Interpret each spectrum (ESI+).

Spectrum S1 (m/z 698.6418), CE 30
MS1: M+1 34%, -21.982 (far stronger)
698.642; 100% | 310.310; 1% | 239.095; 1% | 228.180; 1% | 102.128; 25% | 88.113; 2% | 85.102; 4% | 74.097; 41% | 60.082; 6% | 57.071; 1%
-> Composition C44H85NNaO3+; not identified further. This ion alone may not settle the call. RT 26.3 min.
Peak assignments: 60.082 C3H10N+; 74.097 C4H12N+; 85.102 C6H13+; 88.113 C5H14N+; 102.128 C6H16N+; 698.642 C44H85NNaO3+ precursor

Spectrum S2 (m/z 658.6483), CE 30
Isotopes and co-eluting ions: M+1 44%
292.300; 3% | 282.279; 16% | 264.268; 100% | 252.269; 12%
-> ceramide; Cer 18:1;O2/26:1; C44H85NO3; [M+H-H2O]+. Double-bond positions are not determined. RT 26.3 min.
Peak assignments: 252.269 C17H34N+; 264.268 C18H34N+; 282.279 C18H36NO+

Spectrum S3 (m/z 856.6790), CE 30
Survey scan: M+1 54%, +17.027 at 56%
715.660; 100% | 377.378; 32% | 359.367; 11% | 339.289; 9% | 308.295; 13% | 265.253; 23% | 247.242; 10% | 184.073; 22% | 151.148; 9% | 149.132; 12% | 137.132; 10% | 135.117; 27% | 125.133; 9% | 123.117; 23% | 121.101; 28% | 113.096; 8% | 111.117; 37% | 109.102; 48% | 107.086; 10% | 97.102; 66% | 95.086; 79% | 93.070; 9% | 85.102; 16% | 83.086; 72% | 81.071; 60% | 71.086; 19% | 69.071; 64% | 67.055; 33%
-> Composition C49H95NO8P+; not identified further. Likely class: Glycerophospholipids. RT 26.3 min.
Peak assignments: 67.055 C5H7+; 69.071 C5H9+; 71.086 C5H11+; 81.071 C6H9+; 83.086 C6H11+; 85.102 C6H13+; 93.070 C7H9+; 95.086 C7H11+; 97.102 C7H13+; 107.086 C8H11+; 109.102 C8H13+; 111.117 C8H15+; 113.096 C7H13O+; 121.101 C9H13+; 123.117 C9H15+; 125.133 C9H17+; 135.117 C10H15+; 137.132 C10H17+; 149.132 C11H17+; 151.148 C11H19+; 184.073 C5H15NO4P+; 247.242 C18H31+; 265.253 C18H33O+; 308.295 C20H38NO+; 339.289 C21H39O3+; 359.367 C26H47+; 377.378 C26H49O+; 715.660 C47H87O4+ (C2H8NO4P lost)

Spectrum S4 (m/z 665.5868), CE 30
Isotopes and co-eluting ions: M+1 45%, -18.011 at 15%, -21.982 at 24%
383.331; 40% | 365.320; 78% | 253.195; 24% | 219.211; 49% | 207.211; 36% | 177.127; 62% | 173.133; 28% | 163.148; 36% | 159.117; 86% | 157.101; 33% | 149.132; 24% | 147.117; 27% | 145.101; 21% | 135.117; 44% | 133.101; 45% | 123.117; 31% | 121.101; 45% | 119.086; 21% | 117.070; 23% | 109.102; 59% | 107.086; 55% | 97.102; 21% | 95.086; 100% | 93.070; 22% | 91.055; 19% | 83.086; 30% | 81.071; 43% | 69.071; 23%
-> C45H77O3+; most likely C45H76O3 as [M+H]+. No structure assigned. RT 26.3 min.
Peak assignments: 69.071 C5H9+; 81.071 C6H9+; 83.086 C6H11+; 91.055 C7H7+; 93.070 C7H9+; 95.086 C7H11+; 97.102 C7H13+; 107.086 C8H11+; 109.102 C8H13+; 117.070 C9H9+; 119.086 C9H11+; 121.101 C9H13+; 123.117 C9H15+; 133.101 C10H13+; 135.117 C10H15+; 145.101 C11H13+; 147.117 C11H15+; 149.132 C11H17+; 157.101 C12H13+; 159.117 C12H15+; 163.148 C12H19+; 173.133 C13H17+; 177.127 C12H17O+; 207.211 C15H27+; 219.211 C16H27+; 253.195 C19H25+; 365.320 C27H41+; 383.331 C27H43O+

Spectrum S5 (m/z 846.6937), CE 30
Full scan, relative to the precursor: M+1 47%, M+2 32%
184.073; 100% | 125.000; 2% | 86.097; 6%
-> Level 3: PC 40:0 | C48H96NO8P | [M+H]+. RT 26.4 min.
Peak assignments: 86.097 C5H12N+; 184.073 C5H15NO4P+

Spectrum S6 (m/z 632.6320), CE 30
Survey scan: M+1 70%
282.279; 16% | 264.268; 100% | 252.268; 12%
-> Level 3: Cer 18:1;O2/24:0 | C42H83NO3 | [M+H-H2O]+. RT 26.4 min.
Peak assignments: 252.268 C17H34N+; 264.268 C18H34N+; 282.279 C18H36NO+

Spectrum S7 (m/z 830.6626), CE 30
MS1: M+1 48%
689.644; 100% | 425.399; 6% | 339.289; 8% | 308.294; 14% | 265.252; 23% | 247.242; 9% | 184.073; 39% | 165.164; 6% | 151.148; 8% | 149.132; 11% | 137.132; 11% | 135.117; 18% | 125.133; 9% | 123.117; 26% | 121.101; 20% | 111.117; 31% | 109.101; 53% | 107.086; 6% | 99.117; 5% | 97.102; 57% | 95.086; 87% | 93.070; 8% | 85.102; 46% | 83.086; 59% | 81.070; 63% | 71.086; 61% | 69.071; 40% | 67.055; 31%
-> Composition C47H93NO8P+; not identified further. RT 26.5 min.
Peak assignments: 67.055 C5H7+; 69.071 C5H9+; 71.086 C5H11+; 81.070 C6H9+; 83.086 C6H11+; 85.102 C6H13+; 93.070 C7H9+; 95.086 C7H11+; 97.102 C7H13+; 99.117 C7H15+; 107.086 C8H11+; 109.101 C8H13+; 111.117 C8H15+; 121.101 C9H13+; 123.117 C9H15+; 125.133 C9H17+; 135.117 C10H15+; 137.132 C10H17+; 149.132 C11H17+; 151.148 C11H19+; 165.164 C12H21+; 184.073 C5H15NO4P+; 247.242 C18H31+; 265.252 C18H33O+; 308.294 C20H38NO+; 339.289 C21H39O3+; 425.399 C27H53O3+; 689.644 C45H85O4+ (C2H8NO4P lost)

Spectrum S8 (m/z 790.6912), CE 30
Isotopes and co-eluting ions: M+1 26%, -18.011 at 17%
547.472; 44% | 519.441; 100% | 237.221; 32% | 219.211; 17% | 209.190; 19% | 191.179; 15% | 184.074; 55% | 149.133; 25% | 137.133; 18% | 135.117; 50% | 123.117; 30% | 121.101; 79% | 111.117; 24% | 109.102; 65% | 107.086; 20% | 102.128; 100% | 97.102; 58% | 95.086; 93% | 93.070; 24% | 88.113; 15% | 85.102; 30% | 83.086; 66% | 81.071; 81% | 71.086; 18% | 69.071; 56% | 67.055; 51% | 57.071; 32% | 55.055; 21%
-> Precursor ion composition C49H92NO6+; no structure assigned. RT 26.6 min.
Peak assignments: 55.055 C4H7+; 57.071 C4H9+; 67.055 C5H7+; 69.071 C5H9+; 71.086 C5H11+; 81.071 C6H9+; 83.086 C6H11+; 85.102 C6H13+; 88.113 C5H14N+; 93.070 C7H9+; 95.086 C7H11+; 97.102 C7H13+; 102.128 C6H16N+; 107.086 C8H11+; 109.102 C8H13+; 111.117 C8H15+; 121.101 C9H13+; 123.117 C9H15+; 135.117 C10H15+; 137.133 C10H17+; 149.133 C11H17+; 184.074 C9H12O4+•; 191.179 C14H23+; 209.190 C14H25O+; 219.211 C16H27+; 237.221 C16H29O+; 519.441 C33H59O4+; 547.472 C35H63O4+

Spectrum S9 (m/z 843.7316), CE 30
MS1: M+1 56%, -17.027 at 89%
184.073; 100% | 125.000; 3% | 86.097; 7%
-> Level 3: SM 44:1;O2 | C49H99N2O6P | [M+H]+. RT 26.6 min.
Peak assignments: 86.097 C5H12N+; 184.073 C5H15NO4P+

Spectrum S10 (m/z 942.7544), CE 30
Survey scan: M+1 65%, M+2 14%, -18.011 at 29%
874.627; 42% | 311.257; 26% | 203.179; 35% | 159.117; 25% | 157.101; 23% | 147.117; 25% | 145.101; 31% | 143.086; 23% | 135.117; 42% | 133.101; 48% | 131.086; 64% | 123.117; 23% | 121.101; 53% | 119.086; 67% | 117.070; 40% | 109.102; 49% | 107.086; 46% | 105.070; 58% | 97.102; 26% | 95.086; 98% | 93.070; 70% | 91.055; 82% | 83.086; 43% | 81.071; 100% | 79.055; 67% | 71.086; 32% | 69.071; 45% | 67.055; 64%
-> Composition C61H100NO6+; not identified further. RT 26.6 min.
Peak assignments: 67.055 C5H7+; 69.071 C5H9+; 71.086 C5H11+; 79.055 C6H7+; 81.071 C6H9+; 83.086 C6H11+; 91.055 C7H7+; 93.070 C7H9+; 95.086 C7H11+; 97.102 C7H13+; 105.070 C8H9+; 107.086 C8H11+; 109.102 C8H13+; 117.070 C9H9+; 119.086 C9H11+; 121.101 C9H13+; 123.117 C9H15+; 131.086 C10H11+; 133.101 C10H13+; 135.117 C10H15+; 143.086 C11H11+; 145.101 C11H13+; 147.117 C11H15+; 157.101 C12H13+; 159.117 C12H15+; 203.179 C15H23+; 311.257 C19H35O3+

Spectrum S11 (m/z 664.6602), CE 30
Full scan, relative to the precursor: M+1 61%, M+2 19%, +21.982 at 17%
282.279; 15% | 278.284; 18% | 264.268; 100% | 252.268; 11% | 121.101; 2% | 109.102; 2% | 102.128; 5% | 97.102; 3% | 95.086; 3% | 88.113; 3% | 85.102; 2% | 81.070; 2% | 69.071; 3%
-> Lipid: Cer 18:1;O2/25:0 (C43H85NO3, [M+H]+). RT 26.7 min.
Peak assignments: 102.128 C6H16N+; 252.268 C17H34N+; 264.268 C18H34N+; 278.284 C19H36N+; 282.279 C18H36NO+

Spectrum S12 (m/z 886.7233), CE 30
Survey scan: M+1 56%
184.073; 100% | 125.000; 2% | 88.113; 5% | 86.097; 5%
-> PC 43:1, C51H100NO8P, [M+H]+; phosphatidylcholine by its class-specific fragments. RT 26.7 min.
Peak assignments: 86.097 C5H12N+; 88.113 C5H14N+; 184.073 C5H15NO4P+

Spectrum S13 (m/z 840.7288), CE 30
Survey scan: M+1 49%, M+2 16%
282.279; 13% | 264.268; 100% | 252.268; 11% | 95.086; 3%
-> [M+H]+ of HexCer 18:1;O2/26:0, C50H97NO8 (rule-based lipid annotation). RT 26.7 min.
Peak assignments: 252.268 C17H34N+; 264.268 C18H34N+; 282.279 C18H36NO+

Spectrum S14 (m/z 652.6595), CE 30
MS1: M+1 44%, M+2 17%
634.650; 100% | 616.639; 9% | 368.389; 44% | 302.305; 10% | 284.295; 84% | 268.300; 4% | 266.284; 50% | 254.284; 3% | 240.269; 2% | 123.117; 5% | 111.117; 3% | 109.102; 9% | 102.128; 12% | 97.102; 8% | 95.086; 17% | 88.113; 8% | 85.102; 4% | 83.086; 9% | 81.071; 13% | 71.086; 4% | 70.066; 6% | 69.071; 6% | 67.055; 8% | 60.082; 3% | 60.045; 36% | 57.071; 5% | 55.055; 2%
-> Lipid Cer 42:0;O2 (C42H85NO3, [M+H]+), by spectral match. Sum composition; the individual chains are not resolved. RT 26.8 min.
Peak assignments: 95.086 C7H11+; 97.102 C7H13+; 109.102 C8H13+; 111.117 C8H15+; 123.117 C9H15+; 240.269 C16H34N+; 254.284 C17H36N+; 266.284 C18H36N+; 268.300 C18H38N+; 284.295 C18H38NO+; 302.305 C18H40NO2+; 368.389 C24H50NO+; 616.639 C42H82NO+ (2 H2O lost); 634.650 C42H84NO2+ (H2O lost)

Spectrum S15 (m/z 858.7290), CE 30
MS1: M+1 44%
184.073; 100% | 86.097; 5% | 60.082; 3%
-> Lipid: PC O-42:1 (C50H100NO7P, [M+H]+). Sum composition; the individual chains are not resolved. RT 26.8 min.
Peak assignments: 86.097 C5H12N+; 184.073 C5H15NO4P+

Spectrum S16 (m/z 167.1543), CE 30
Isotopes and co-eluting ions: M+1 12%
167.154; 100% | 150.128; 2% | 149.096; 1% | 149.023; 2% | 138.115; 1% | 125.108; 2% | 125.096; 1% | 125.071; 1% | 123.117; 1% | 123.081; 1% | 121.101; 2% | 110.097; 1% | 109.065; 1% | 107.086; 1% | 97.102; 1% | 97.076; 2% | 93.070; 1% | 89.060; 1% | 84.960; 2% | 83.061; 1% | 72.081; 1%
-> Composition C10H19N2+; not identified further. RT 26.8 min.
Peak assignments: 72.081 C4H10N+ (C6H9N lost); 83.061 C4H7N2+ (C6H12 lost); 93.070 C7H9+ (C3H10N2 lost); 97.076 C5H9N2+ (C5H10 lost); 97.102 C7H13+ (C3H6N2 lost); 107.086 C8H11+ (C2H8N2 lost); 110.097 C7H12N+ (C3H7N lost); 121.101 C9H13+ (CH6N2 lost); 123.117 C9H15+ (CH4N2 lost); 125.108 C7H13N2+ (C3H6 lost); 150.128 C10H16N+ (NH3 lost); 167.154 C10H19N2+ precursor

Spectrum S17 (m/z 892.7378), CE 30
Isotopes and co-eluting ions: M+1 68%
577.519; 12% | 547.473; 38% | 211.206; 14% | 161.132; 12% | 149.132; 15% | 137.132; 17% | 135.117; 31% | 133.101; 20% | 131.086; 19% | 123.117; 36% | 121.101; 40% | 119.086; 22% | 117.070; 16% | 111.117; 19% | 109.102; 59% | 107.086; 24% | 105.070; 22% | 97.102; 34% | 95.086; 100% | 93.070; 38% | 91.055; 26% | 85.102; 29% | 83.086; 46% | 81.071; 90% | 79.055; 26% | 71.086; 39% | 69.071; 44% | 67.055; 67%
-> Composition C57H98NO6+; not identified further. Likely class: Glycerolipids. RT 26.9 min.
Peak assignments: 67.055 C5H7+; 69.071 C5H9+; 71.086 C5H11+; 79.055 C6H7+; 81.071 C6H9+; 83.086 C6H11+; 85.102 C6H13+; 91.055 C7H7+; 93.070 C7H9+; 95.086 C7H11+; 97.102 C7H13+; 105.070 C8H9+; 107.086 C8H11+; 109.102 C8H13+; 111.117 C8H15+; 117.070 C9H9+; 119.086 C9H11+; 121.101 C9H13+; 123.117 C9H15+; 131.086 C10H11+; 133.101 C10H13+; 135.117 C10H15+; 137.132 C10H17+; 149.132 C11H17+; 161.132 C12H17+; 211.206 C14H27O+; 547.473 C35H63O4+; 577.519 C37H69O4+

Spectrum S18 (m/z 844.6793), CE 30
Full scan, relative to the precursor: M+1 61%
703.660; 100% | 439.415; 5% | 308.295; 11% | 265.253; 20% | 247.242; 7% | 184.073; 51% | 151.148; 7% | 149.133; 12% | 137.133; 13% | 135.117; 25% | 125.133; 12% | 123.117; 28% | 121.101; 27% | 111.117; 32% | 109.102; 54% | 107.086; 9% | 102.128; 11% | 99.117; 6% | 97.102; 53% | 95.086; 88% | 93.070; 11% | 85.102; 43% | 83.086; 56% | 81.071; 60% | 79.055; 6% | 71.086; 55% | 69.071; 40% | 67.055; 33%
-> Composition C48H95NO8P+; not identified further. RT 26.9 min.
Peak assignments: 67.055 C5H7+; 69.071 C5H9+; 71.086 C5H11+; 79.055 C6H7+; 81.071 C6H9+; 83.086 C6H11+; 85.102 C6H13+; 93.070 C7H9+; 95.086 C7H11+; 97.102 C7H13+; 99.117 C7H15+; 102.128 C6H16N+; 107.086 C8H11+; 109.102 C8H13+; 111.117 C8H15+; 121.101 C9H13+; 123.117 C9H15+; 125.133 C9H17+; 135.117 C10H15+; 137.133 C10H17+; 149.133 C11H17+; 151.148 C11H19+; 184.073 C5H15NO4P+; 247.242 C18H31+; 265.253 C18H33O+; 308.295 C20H38NO+; 439.415 C28H55O3+; 703.660 C46H87O4+ (C2H8NO4P lost)

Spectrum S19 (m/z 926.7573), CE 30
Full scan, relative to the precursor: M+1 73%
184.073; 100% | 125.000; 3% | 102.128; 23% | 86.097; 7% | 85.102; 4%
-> Fragments are those of a phosphatidylcholine. Mass fits PC 46:2, C54H104NO8P, as [M+H]+. RT 26.9 min.
Peak assignments: 86.097 C5H12N+; 102.128 C6H16N+; 184.073 C5H15NO4P+

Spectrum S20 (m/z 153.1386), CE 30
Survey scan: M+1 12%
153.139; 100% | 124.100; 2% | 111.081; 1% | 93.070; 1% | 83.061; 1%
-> Composition C9H17N2+; not identified further. RT 27.0 min.
Peak assignments: 83.061 C4H7N2+ (C5H10 lost); 93.070 C7H9+ (C2H8N2 lost); 153.139 C9H17N2+ precursor

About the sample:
Sample origin: Homo sapiens
Acquired on: Thermo Q Exactive Orbitrap
Material: pancreatic cancer cells
Strain: MiaPaCa-2
Extract: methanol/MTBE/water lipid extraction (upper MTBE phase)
Sample metadata: chromatography: Reversed phase; Cadenza CD-C18 HPLC column (3.0 μm) 2.0 mm i.d. x 150 mm length (Imtakt, CD025)
Study: The effects of cystine limitation stress adaptation (CLSA) to lipidomics changes in pancreatic cancer cells
